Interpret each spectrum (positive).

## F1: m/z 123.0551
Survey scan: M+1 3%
40.9095 4
76.0943 8
80.0493 21 C5H6N+ (HNCO lost)
96.0444 6 C5H6NO+ (HCN lost)
123.0552 100 precursor
-> C6H7N2O+; most likely C6H6N2O as [M+H]+. No structure assigned. (p = 0.98). Eluted at 10.4 min. Energy setting: 50.
Structure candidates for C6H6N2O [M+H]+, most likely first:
  Nicotinamide, NC(=O)c1cccnc1 (30%)
  Isonicotinamide, NC(=O)c1ccncc1 (30%)
  not listed (40%)

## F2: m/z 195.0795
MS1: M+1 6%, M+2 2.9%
44.0495 8 C2H6N+
45.0335 26 C2H5O+
70.0654 12 C4H8N+
84.0686 6
87.0917 21 C4H11N2+
89.0597 12 C4H9O2+
99.0914 17 C5H11N2+ (CH4O3S lost)
114.8655 4
136.0480 6
152.0377 24 C4H10NO3S+ (C2H5N lost)
188.7880 5
195.0791 100 precursor
-> Ion formula C6H15N2O3S+; adduct and structure open. Likely class: Diazinanes. (p = 1.00). Eluted at 10.7 min. Energy setting: 50.

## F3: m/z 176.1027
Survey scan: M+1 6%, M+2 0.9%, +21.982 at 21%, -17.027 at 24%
67.9458 6
70.0651 100 C4H8N+
102.8668 5
113.0709 53 C5H9N2O+ (CH5NO2 lost)
114.0550 13 C5H8NO2+ (CH6N2O lost)
115.0868 9 C5H11N2O+ (CH3NO2 lost)
159.0765 44 C6H11N2O3+ (NH3 lost)
-> Neutral formula C6H13N3O3 ([M+H]+); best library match Citrulline, SMILES NC(=O)NCCCC(N)C(=O)O. Class: Organic acids and derivatives / Carboxylic acids and derivatives. Eluted at 10.8 min. Energy setting: 50.

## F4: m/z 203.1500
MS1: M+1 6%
46.0650 44 C2H8N+
70.0650 100 C4H8N+
71.0604 35 C3H7N2+
76.8714 7
88.0869 36 C3H10N3+
95.0764 6
116.0705 38 C5H10NO2+ (C3H9N3 lost)
147.8391 6
158.1287 25 C7H16N3O+ (CH3NO lost)
193.1732 7
203.1506 57 precursor
-> C8H19N4O2+; most likely C8H18N4O2 as [M+H]+. No structure assigned. Likely class: Carboxylic acids and derivatives. (p = 0.99). Eluted at 10.9 min. Energy setting: 50.

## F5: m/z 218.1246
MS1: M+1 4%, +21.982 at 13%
51.9248 18
70.0651 100 C4H8N+
116.0709 36 C5H10NO2+
162.9674 19
175.1189 72 C6H15N4O2+ (HNCO lost)
218.1246 20 precursor
-> Ion formula C7H16N5O3+; adduct and structure open. Likely class: Carboxylic acids and derivatives. (p = 0.99). Eluted at 11.0 min. Energy setting: 50.

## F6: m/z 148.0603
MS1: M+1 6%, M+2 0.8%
56.0494 7 C3H6N+ (C2H4O4 lost)
84.0443 100 C4H6NO+ (CH2O2 + H2O lost)
102.0549 23 C4H8NO2+ (CH2O2 lost)
130.0498 18 C5H8NO3+ (H2O lost)
148.0604 7 precursor
-> C5H9NO4, seen as [M+H]+. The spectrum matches glutamic acid, OC(=O)C(N)CCC(=O)O (MSI level 2). Eluted at 11.0 min. Energy setting: 50.

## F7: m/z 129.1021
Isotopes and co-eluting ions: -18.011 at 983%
42.9220 8
58.0651 11 C3H8N+ (C3H5NO lost)
83.0604 18 C4H7N2+ (C2H6O lost)
84.0444 43 C4H6NO+ (C2H7N lost)
84.0810 18 C5H10N+ (CH3NO lost)
112.0992 41
112.1123 24
129.1021 100 precursor
-> Ion formula C6H13N2O+; adduct and structure open. May be an in-source fragment. (p = 0.99). Eluted at 11.0 min. Energy setting: 50.

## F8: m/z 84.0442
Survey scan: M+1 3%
41.0384 8 C3H5+ (HNCO lost)
42.0338 3 C2H4N+ (C2H2O lost)
56.0494 30 C3H6N+ (CO lost)
84.0443 100 precursor
-> Ion formula C4H6NO+; adduct and structure open. May be an in-source fragment. (p = 1.00). Eluted at 11.0 min. Energy setting: 50.

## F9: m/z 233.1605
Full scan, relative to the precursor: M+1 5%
60.0556 56
70.0652 100 C4H8N+
79.1106 33
128.1072 69 C7H14NO+
130.1228 38 C7H16NO+
174.1131 63 C8H16NO3+ (CH5N3 lost)
194.9189 32
-> C9H21N4O3+; most likely C9H20N4O3 as [M+H]+. No structure assigned. Likely class: Carboxylic acids and derivatives. (p = 0.96). Eluted at 11.0 min. Energy setting: 50.

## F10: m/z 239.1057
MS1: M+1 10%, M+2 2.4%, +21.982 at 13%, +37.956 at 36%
50.9636 6
70.0650 14 C4H8N+
78.8936 9
82.0834 7
84.0807 10 C5H10N+
88.0760 17 C4H10NO+
89.0597 28 C4H9O2+
128.0941 7
131.1180 37 C6H15N2O+ (*N1CCN(CCO)CC1)
152.0376 13 C4H10NO3S+ (C4H9NO lost)
220.9059 9
239.1059 100 precursor
-> C8H18N2O4S, seen as [M+H]+; assigned to 4-(2-Hydroxyethyl)-1-piperazineethanesulfonic acid, O=S(=O)(O)CCN1CCN(CCO)CC1. Likely class: Diazinanes. (p = 0.91). Eluted at 11.0 min. Energy setting: 50.
Structure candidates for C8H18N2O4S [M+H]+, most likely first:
  4-(2-Hydroxyethyl)-1-piperazineethanesulfonic acid, O=S(=O)(O)CCN1CCN(CCO)CC1 (91%)
  not listed (9%)

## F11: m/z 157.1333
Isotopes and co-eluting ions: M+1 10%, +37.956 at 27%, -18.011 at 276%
70.0651 67 C4H8N+ (C4H9NO lost)
83.9702 52
84.8700 51
96.0807 53 C6H10N+ (C2H7NO lost)
113.1073 100 C6H13N2+ (C2H4O lost)
-> Ion formula C8H17N2O+; adduct and structure open. (p = 0.99). Eluted at 11.0 min. Energy setting: 50.

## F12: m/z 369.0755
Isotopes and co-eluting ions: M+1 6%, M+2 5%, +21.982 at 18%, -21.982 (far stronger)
84.0811 41 C5H10N+
112.0992 34
167.9821 17
195.0802 19 C6H15N2O3S+
261.0865 20
369.0753 100 precursor
-> C10H22N2NaO7S2+; most likely C10H22N2O7S2 as [M+Na]+. No structure assigned. This ion alone may not settle the call. (p = 0.91). Eluted at 11.3 min. Energy setting: 50.

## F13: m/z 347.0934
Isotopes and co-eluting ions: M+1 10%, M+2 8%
56.0493 2 C3H6N+
70.0650 10 C4H8N+
84.0809 12 C5H10N+
97.0760 9 C5H9N2+
112.0995 21
113.1073 3 C6H13N2+
120.0118 2 C3H6NO2S+
152.0378 3 C4H10NO3S+
164.0376 4 C5H10NO3S+
192.0555 6
196.0636 5 C6H14NO4S+
221.0953 9 C8H17N2O3S+
239.1056 10 C8H19N2O4S+
347.0940 100 precursor
-> C10H23N2O7S2+; most likely C10H22N2O7S2 as [M+H]+. No structure assigned. Likely class: Diazinanes. (p = 0.97). Eluted at 11.3 min. Energy setting: 50.
Structure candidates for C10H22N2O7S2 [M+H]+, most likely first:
  O=S(=O)(O)CCOCCN1CCN(CCS(=O)(=O)O)CC1 (in silico) (21%)
  O=S(=O)(O)CCOS(=O)(=O)CCN1CCN(CCO)CC1 (5%)
  not listed (74%)

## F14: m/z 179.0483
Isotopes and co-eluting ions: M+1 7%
58.9950 29 C2H3S+
76.0214 100 C2H6NS+
99.8826 5
104.0421 5
116.0167 15 C4H6NOS+ (CH5NO2 lost)
144.0119 6 C5H6NO2S+ (H2O + NH3 lost)
154.1389 5
162.0223 8 C5H8NO3S+ (NH3 lost)
164.8438 5
-> Cys-gly, NC(CS)C(=O)NCC(=O)O or a close isomer (C5H10N2O3S, [M+H]+). Likely class: Carboxylic acids and derivatives. (p = 0.90). Eluted at 11.3 min. Energy setting: 50.
Structure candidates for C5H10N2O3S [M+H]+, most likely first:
  Cys-gly, NC(CS)C(=O)NCC(=O)O (90%)
  not listed (10%)

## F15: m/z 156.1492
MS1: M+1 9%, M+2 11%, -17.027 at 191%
53.0153 16
72.0809 100 C4H10N+ (C4H8N2 lost)
85.0761 86 C4H9N2+ (C4H9N lost)
113.1074 43 C6H13N2+ (C2H5N lost)
156.1497 33 precursor
-> C8H18N3+; most likely C8H17N3 as [M+H]+. No structure assigned. (p = 0.93). Eluted at 11.5 min. Energy setting: 50.

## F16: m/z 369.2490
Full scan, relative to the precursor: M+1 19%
58.0651 57 C3H8N+
70.0651 5 C4H8N+
71.0490 2
84.0807 47 C5H10N+
116.1068 7 C6H14NO+
126.0914 2
128.1071 5 C7H14NO+
144.1015 3 C7H14NO2+
150.0911 2 C9H12NO+
196.0967 2
241.1546 22 C12H21N2O3+
258.1810 2
369.2494 100 precursor
-> Ion formula probably C18H33N4O4+. (p = 0.77). Eluted at 11.7 min. Energy setting: 50.

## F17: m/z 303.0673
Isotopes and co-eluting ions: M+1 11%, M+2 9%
70.0652 24 C4H8N+
195.0794 21 C6H15N2O3S+ (*N1CCN(CCS(=O)(=O)O)CC1)
210.1234 20
257.2170 20
303.0680 100 precursor
-> C8H18N2O6S2, seen as [M+H]+; assigned to PIPES, O=S(=O)(O)CCN1CCN(CCS(=O)(=O)O)CC1. (p = 0.96). Eluted at 11.9 min. Energy setting: 50.
Structure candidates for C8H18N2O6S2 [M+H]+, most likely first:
  PIPES, O=S(=O)(O)CCN1CCN(CCS(=O)(=O)O)CC1 (96%)
  not listed (4%)

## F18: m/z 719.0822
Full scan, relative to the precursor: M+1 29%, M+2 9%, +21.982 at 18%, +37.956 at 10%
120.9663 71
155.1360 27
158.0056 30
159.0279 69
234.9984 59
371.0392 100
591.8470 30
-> Ion formula C20H26N8NaO16P2+; adduct and structure open. Likely class: Purine nucleotides. (p = 0.98). Eluted at 11.9 min. Energy setting: 50.

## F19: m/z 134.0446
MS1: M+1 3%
43.0178 15 C2H3O+ (C2H5NO3 lost)
46.0287 14 CH4NO+ (C3H4O3 lost)
57.0716 3
70.0288 7 C3H4NO+ (CH2O2 + H2O lost)
72.0808 9
74.0236 100 C2H4NO2+ (C2H4O2 lost)
88.0391 47 C3H6NO2+ (CH2O2 lost)
116.0345 6 C4H6NO3+ (H2O lost)
134.0451 6 precursor
-> Aspartic acid, C4H7NO4, [M+H]+, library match (level 2). SMILES C(=O)(O)C(N)CC(=O)O. Belongs to Organic acids and derivatives / Carboxylic acids and derivatives. Eluted at 11.9 min. Energy setting: 50.

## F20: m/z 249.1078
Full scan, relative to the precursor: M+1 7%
74.0602 100 C3H8NO+
84.0445 98 C4H6NO+
102.0553 60 C4H8NO2+
120.0656 50 C4H10NO3+
-> C9H17N2O6+; most likely C9H16N2O6 as [M+H]+. No structure assigned. Likely class: Carboxylic acids and derivatives. (p = 1.00). Eluted at 11.9 min. Energy setting: 50.
Structure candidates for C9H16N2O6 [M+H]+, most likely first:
  gamma-glutamylthreonine, CC(O)C(NC(=O)CCC(N)C(=O)O)C(=O)O (10%)
  Glu-Thr, CC(O)C(NC(=O)C(N)CCC(=O)O)C(=O)O (7%)
  not listed (83%)

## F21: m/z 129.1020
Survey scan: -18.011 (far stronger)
47.9523 17
83.0605 18 C4H7N2+ (C2H6O lost)
84.0809 18 C5H10N+ (CH3NO lost)
112.0995 67
112.1121 23
129.1018 100 precursor
-> Ion formula C6H13N2O+; adduct and structure open. (p = 1.00). Eluted at 12.0 min. Energy setting: 50.
Structure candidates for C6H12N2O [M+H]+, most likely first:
  1-oxido-4-aza-1-azoniabicyclo[2.2.2]octane, [O-][N+]12CCN(CC1)CC2 (22%)
  6-hydroxy-1,6-diazabicyclo[3.2.1]octane, ON1CN2CCCC1C2 (4%)
  not listed (74%)

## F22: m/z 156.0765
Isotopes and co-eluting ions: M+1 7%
82.0524 3
83.0603 11 C4H7N2+ (*Cc1cnc[nH]1)
93.0446 7 C5H5N2+ (CH5NO2 lost)
95.0602 7 C5H7N2+ (CH3NO2 lost)
110.0712 100 C5H8N3+ histidine immonium
156.0766 18 precursor
-> Putatively histidine (C6H9N3O2, [M+H]+): NC(Cc1cnc[nH]1)C(=O)O. Eluted at 12.1 min. Energy setting: 50.

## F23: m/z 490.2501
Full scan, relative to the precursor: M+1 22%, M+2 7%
84.0810 82 C5H10N+
86.0964 100 C5H12N+
88.0394 45 C3H6NO2+
130.0858 74 C6H12NO2+
161.0712 38 C9H9N2O+
230.7388 42
260.1978 54
379.6564 40
386.6613 39
-> C20H36N5O9+; most likely C20H35N5O9 as [M+H]+. No structure assigned. (p = 0.92). Eluted at 12.1 min. Energy setting: 50.
Structure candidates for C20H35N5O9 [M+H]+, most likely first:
  CC(C)CC(NC(=O)C(CC(=O)O)NC(=O)C(N)CC(=O)O)C(=O)NC(CCCCN)C(=O)O (in silico) (6%)
  CCC(C)C(NC(=O)C(CC(=O)O)NC(=O)C(N)CC(=O)O)C(=O)NC(CCCCN)C(=O)O (in silico) (4%)
  not listed (90%)

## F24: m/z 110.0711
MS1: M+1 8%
47.9443 1
56.0493 6 C3H6N+ (C2H2N2 lost)
72.0740 2
81.0443 3 C4H5N2+ (CH3N lost)
82.0524 3
83.0602 42 C4H7N2+ (HCN lost)
93.0446 26 C5H5N2+ (NH3 lost)
104.8766 1
110.0711 100 precursor
-> Ion formula C5H8N3+; adduct and structure open. May be an in-source fragment. (p = 1.00). Eluted at 12.1 min. Energy setting: 50.

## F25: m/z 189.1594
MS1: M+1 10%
60.0807 27 C3H10N+ protonated trimethylamine
67.0542 3 C5H7+
84.0807 100 C5H10N+
130.0861 35 C6H12NO2+ (C3H9N lost)
144.1385 3 C8H18NO+ (CH3NO lost)
189.1596 22 precursor
-> Nepsilon,nepsilon,nepsilon-trimethyllysine, C9H20N2O2, [M+H]+, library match (level 2). SMILES C[N+](C)(C)CCCCC(N)C(=O)[O-]. Class: Carboxylic acids and derivatives. Eluted at 12.2 min. Energy setting: 50.

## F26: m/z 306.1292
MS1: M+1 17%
56.0494 33 C3H6N+
58.0651 32 C3H8N+
73.9092 14
74.0599 100 C3H8NO+
84.0442 82 C4H6NO+
159.0758 21 C6H11N2O3+
-> C11H20N3O7+; most likely C11H19N3O7 as [M+H]+. No structure assigned. (p = 0.98). Eluted at 12.3 min. Energy setting: 50.

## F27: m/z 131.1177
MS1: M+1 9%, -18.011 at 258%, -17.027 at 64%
44.0496 6 C2H6N+ (C4H9NO lost)
70.0652 11 C4H8N+ (C2H7NO lost)
88.0757 12 C4H10NO+ (C2H5N lost)
131.1179 100 precursor
-> Ion formula C6H15N2O+; adduct and structure open. May be an in-source fragment. (p = 1.00). Eluted at 12.4 min. Energy setting: 50.

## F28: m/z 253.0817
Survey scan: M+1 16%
85.0287 36 C4H5O2+
113.0237 36 C5H5O3+
114.8436 22
123.0554 100 C6H7N2O+
-> Ion formula C11H13N2O5+; adduct and structure open. (p = 0.99). Eluted at 12.4 min. Energy setting: 50.

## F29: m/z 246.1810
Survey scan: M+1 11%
58.0651 32 C3H8N+
59.0729 7
60.0808 13 C3H10N+
82.0651 5 C5H8N+
84.0808 13 C5H10N+
100.0756 100 C5H10NO+
117.1022 60 C5H13N2O+
118.0862 7 C5H12NO2+
128.0704 4
246.1812 77 precursor
-> Ion formula C11H24N3O3+; adduct and structure open. Likely class: Carboxylic acids and derivatives. (p = 1.00). Eluted at 12.4 min. Energy setting: 50.
Structure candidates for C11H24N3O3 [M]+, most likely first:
  C[N+](C)(C)CC(=O)NCCCCC(N)C(=O)O (22%)
  C[N+](C)(C)CC(=O)NC(CCCCN)C(=O)O (in silico) (12%)
  not listed (66%)

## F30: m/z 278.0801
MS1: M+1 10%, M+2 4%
60.0809 42 C3H10N+
95.0602 100 C5H7N2+
154.1348 19
189.2023 11
198.1238 30 C9H16N3O2+ (SO3 lost)
278.0795 27 precursor
-> C9H16N3O5S+; most likely C9H16N3O5S as [M]+. No structure assigned. (p = 0.92). Eluted at 12.5 min. Energy setting: 50.
Structure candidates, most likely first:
  C[N+](C)(C)C(Cc1cnc(S(=O)(=O)O)[nH]1)C(=O)[O-] as [M]+ (15%)
  C[N+](C)(C)C(Cc1cn(S(=O)(=O)O)cn1)C(=O)O as [M]+ (in silico) (9%)
  not listed (76%)

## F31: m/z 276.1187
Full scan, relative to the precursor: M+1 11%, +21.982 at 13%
84.0443 100 C4H6NO+
115.9889 16
130.0492 91 C5H8NO3+
140.9498 17
234.1833 18
-> Ion formula C10H18N3O6+; adduct and structure open. Likely class: Carboxylic acids and derivatives. (p = 0.95). Eluted at 12.6 min. Energy setting: 50.

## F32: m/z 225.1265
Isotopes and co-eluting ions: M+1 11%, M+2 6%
54.0032 15
58.0649 100 C3H8N+
83.0764 16
168.0687 86 C5H14NO3S+ (C3H7N lost)
225.1267 49 precursor
-> Ion formula C8H21N2O3S+; adduct and structure open. (p = 0.93). Eluted at 12.7 min. Energy setting: 50.

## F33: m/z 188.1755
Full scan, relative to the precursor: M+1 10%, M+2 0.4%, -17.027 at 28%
58.0653 5 C3H8N+
72.0445 5 C3H6NO+
72.0807 100 C4H10N+ (*CCCCN)
100.0756 72 C5H10NO+ (*CCCNC(C)=O)
117.1027 7 C5H13N2O+ (*NCCCNC(C)=O)
121.8830 4
171.1491 18 C9H19N2O+ (NH3 lost)
177.8511 3
188.1756 13 precursor
-> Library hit: N1-Acetylspermidine; C9H21N3O; [M+H]+; C(CCNC(C)=O)NCCCCN. Compound class: Organic acids and derivatives > Carboximidic acids and derivatives. Eluted at 12.8 min. Energy setting: 50.

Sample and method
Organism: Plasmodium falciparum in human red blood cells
Instrument: Thermo Orbitrap Exploris 240
Time: 12 h
Health: infected
Material: red blood cells
Strain: PfD7-GFP
Dose: 41 µM
Sample: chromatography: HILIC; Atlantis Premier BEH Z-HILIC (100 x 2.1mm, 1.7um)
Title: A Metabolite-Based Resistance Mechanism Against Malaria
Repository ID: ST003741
